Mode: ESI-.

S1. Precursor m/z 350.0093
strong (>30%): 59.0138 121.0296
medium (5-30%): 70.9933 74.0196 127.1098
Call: Unknown. tR 25.7 min. CE 30.

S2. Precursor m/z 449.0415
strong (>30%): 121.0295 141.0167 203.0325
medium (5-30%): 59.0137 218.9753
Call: Unassigned. tR 26.3 min. CE 30.

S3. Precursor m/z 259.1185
strong (>30%): 59.0141 [C2H3O2-] 90.0484 [C7H6-•] 118.8479 121.0296 [C7H5O2-]
Call: The ion is C12H19O6-. tR 26.0 min. CE 30.

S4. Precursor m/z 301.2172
strong (>30%): 121.0295 [C7H5O2-]
medium (5-30%): 59.0140 [C2H3O2-] 295.8341 301.2175 [C20H29O2- (precursor)]
Call: The ion is C20H29O2-. tR 26.1 min. CE 30.

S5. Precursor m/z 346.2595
strong (>30%): 59.0138 [C2H3O2-] 235.9744
medium (5-30%): 121.0303 [C7H5O2-] 195.0661 205.0131 257.1165
Call: The ion is C18H36NO5-. tR 25.7 min. CE 30.
Ranked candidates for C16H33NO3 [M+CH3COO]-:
  Lauryl diethanolamide, CCCCCCCCCCCC(=O)N(CCO)CCO (0.28)
  N-[2-(2-hydroxyethoxy)ethyl]dodecanamide, CCCCCCCCCCCC(=O)NCCOCCO (0.04)
  something else (0.68)

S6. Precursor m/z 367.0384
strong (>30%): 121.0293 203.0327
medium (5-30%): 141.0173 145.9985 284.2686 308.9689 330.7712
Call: No confident match or formula. tR 26.0 min. CE 30.

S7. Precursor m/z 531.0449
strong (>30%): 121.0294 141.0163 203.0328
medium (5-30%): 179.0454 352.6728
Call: Unassigned. tR 26.1 min. CE 30.

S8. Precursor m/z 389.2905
strong (>30%): 59.0138 [C2H3O2-]
medium (5-30%): 143.9917
Call: The ion is C21H41O6-. tR 26.0 min. CE 30.

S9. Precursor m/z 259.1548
strong (>30%): 59.0139 [C2H3O2-] 73.0295 [C3H5O2-] 87.0087 [C3H3O3-] 121.0297 [C7H5O2-] 259.1552 [C13H23O5- (precursor)]
medium (5-30%): 76.9770 161.8483
Call: The ion is C13H23O5-. tR 26.3 min. CE 30.

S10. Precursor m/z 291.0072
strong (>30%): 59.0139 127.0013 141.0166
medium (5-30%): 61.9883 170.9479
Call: No annotation. tR 26.3 min. CE 30.

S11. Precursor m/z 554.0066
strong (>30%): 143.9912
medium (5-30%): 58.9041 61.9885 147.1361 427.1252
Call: Unknown. tR 26.3 min. CE 30.

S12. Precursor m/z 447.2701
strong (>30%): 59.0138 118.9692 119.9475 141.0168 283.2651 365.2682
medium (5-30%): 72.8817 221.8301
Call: No annotation. tR 26.1 min. CE 30.

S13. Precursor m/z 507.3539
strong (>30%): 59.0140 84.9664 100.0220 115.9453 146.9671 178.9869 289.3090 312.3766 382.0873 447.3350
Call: No annotation. tR 25.9 min. CE 30.

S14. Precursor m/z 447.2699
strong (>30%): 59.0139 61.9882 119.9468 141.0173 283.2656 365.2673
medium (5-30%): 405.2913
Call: No confident match or formula. tR 26.2 min. CE 30.

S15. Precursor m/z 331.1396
strong (>30%): 59.0138 [C2H3O2-]
medium (5-30%): 87.0088 [C3H3O3-] 113.8678 133.1236 [C7H17O2-] 271.1191 [C13H19O6- loss of C2H4O2] 312.0394
Call: The ion is C15H23O8-. tR 26.4 min. CE 30.

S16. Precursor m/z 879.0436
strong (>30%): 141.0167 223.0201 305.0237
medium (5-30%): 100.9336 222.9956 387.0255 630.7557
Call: Not annotated. tR 26.4 min. CE 30.

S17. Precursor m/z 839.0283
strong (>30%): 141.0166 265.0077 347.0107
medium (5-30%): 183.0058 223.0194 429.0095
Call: Unassigned. tR 26.4 min. CE 30.

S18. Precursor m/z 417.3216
strong (>30%): 59.0138 [C2H3O2-]
medium (5-30%): 84.9769 199.0338 214.8362
Call: The ion is C23H45O6-. tR 26.2 min. CE 30.

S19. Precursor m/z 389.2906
strong (>30%): 59.0138 [C2H3O2-]
medium (5-30%): 143.9913
Call: The ion is C21H41O6-. tR 25.6 min. CE 30.

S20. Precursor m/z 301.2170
strong (>30%): 121.0296 [C7H5O2-]
medium (5-30%): 52.9985 59.0140 [C2H3O2-] 65.9014 98.0522 143.1447 [C9H19O-] 301.2170 [C20H29O2- (precursor)]
Call: The ion is C20H29O2-. tR 25.5 min. CE 30.

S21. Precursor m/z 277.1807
strong (>30%): 59.0139 [C2H3O2-] 277.1815 [C17H25O3- (precursor)]
medium (5-30%): 185.0204 196.9497
Call: The ion is C17H25O3-. tR 25.9 min. CE 30.

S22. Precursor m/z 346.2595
strong (>30%): 59.0138 [C2H3O2-] 235.9736
medium (5-30%): 61.9882 119.9467 121.0293 [C7H5O2-]
Call: The ion is C18H36NO5-. tR 25.6 min. CE 30.
Ranked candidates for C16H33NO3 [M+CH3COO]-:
  Lauryl diethanolamide, CCCCCCCCCCCC(=O)N(CCO)CCO (0.28)
  N-[2-(2-hydroxyethoxy)ethyl]dodecanamide, CCCCCCCCCCCC(=O)NCCOCCO (0.04)
  something else (0.68)

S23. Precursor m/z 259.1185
strong (>30%): 59.0138 [C2H3O2-] 121.0299 [C7H5O2-] 259.1208 [C12H19O6- (precursor)]
medium (5-30%): 87.0090 [C3H3O3-] 122.1305 134.8849 207.1163
Call: The ion is C12H19O6-. tR 26.2 min. CE 30.

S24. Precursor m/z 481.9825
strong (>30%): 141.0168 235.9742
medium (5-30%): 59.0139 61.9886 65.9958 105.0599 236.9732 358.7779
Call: Unassigned. tR 26.3 min. CE 30.

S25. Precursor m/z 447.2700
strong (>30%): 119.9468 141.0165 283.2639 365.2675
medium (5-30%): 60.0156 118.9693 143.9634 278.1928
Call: Not annotated. tR 25.8 min. CE 30.

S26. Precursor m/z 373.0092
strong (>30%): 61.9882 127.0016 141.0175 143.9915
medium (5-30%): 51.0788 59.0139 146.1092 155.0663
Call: Unassigned. tR 26.2 min. CE 30.

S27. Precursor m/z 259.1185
strong (>30%): 59.0140 [C2H3O2-] 121.0291 [C7H5O2-]
medium (5-30%): 87.0090 [C3H3O3-] 106.9179 134.1084 242.0715 259.1180 [C12H19O6- (precursor)]
Call: The ion is C12H19O6-. tR 25.8 min. CE 30.

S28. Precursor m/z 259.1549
strong (>30%): 87.0086 [C3H3O3-] 121.0296 [C7H5O2-]
medium (5-30%): 54.9673 59.0140 [C2H3O2-] 190.7719 259.1539 [C13H23O5- (precursor)]
Call: The ion is C13H23O5-. tR 26.0 min. CE 30.

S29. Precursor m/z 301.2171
strong (>30%): 121.0292 [C7H5O2-]
medium (5-30%): 59.0139 [C2H3O2-] 97.0045 301.2180 [C20H29O2- (precursor)]
Call: The ion is C20H29O2-. tR 25.6 min. CE 30.

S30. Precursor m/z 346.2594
strong (>30%): 59.0138 [C2H3O2-] 235.9743
medium (5-30%): 121.0294 [C7H5O2-] 303.7004
Call: The ion is C18H36NO5-. tR 25.8 min. CE 30.
Ranked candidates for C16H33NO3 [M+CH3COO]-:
  Lauryl diethanolamide, CCCCCCCCCCCC(=O)N(CCO)CCO (0.28)
  N-[2-(2-hydroxyethoxy)ethyl]dodecanamide, CCCCCCCCCCCC(=O)NCCOCCO (0.04)
  something else (0.68)

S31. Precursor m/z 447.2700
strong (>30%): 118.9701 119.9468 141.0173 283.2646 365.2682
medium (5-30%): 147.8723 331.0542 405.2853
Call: No confident match or formula. tR 26.0 min. CE 30.

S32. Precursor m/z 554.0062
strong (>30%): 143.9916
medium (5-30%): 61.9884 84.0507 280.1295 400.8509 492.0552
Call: Unknown. tR 25.8 min. CE 30.

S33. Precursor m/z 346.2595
strong (>30%): 59.0138 [C2H3O2-] 235.9737
medium (5-30%): 61.9882 119.9469 121.0294 [C7H5O2-]
Call: The ion is C18H36NO5-. tR 26.1 min. CE 30.
Ranked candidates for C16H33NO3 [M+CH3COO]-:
  Lauryl diethanolamide, CCCCCCCCCCCC(=O)N(CCO)CCO (0.28)
  N-[2-(2-hydroxyethoxy)ethyl]dodecanamide, CCCCCCCCCCCC(=O)NCCOCCO (0.04)
  something else (0.68)

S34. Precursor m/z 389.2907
strong (>30%): 59.0138 [C2H3O2-]
medium (5-30%): 143.9916
Call: The ion is C21H41O6-. tR 25.9 min. CE 30.

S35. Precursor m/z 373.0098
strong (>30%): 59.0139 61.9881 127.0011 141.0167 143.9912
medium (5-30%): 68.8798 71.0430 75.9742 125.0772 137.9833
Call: Unassigned. tR 25.6 min. CE 30.

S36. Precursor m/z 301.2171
strong (>30%): 121.0293 [C7H5O2-]
medium (5-30%): 59.0138 [C2H3O2-] 61.9885 157.9548 301.2171 [C20H29O2- (precursor)]
Call: The ion is C20H29O2-. tR 25.8 min. CE 30.

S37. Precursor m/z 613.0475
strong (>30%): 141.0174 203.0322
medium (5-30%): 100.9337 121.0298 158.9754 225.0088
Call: Unknown. tR 26.3 min. CE 30.

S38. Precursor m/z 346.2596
strong (>30%): 59.0139 [C2H3O2-] 235.9746
medium (5-30%): 121.0304 [C7H5O2-] 131.8835
Call: The ion is C18H36NO5-. tR 25.9 min. CE 30.
Ranked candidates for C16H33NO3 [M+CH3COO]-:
  Lauryl diethanolamide, CCCCCCCCCCCC(=O)N(CCO)CCO (0.28)
  N-[2-(2-hydroxyethoxy)ethyl]dodecanamide, CCCCCCCCCCCC(=O)NCCOCCO (0.04)
  something else (0.68)

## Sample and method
Species: Caenorhabditis elegans
Acquired on: Thermo Orbitrap ID-X Tribrid
Run details: genotype: osm-8(dr170) ptr-23(dr180) double mutant; method: negative mode lipidomics, C18; medium: NGM plates with OP50, 51 mM NaCl; time: day 1 adult; material: whole worms (day 1 adults); sample source: C.Elegans tissue
Title: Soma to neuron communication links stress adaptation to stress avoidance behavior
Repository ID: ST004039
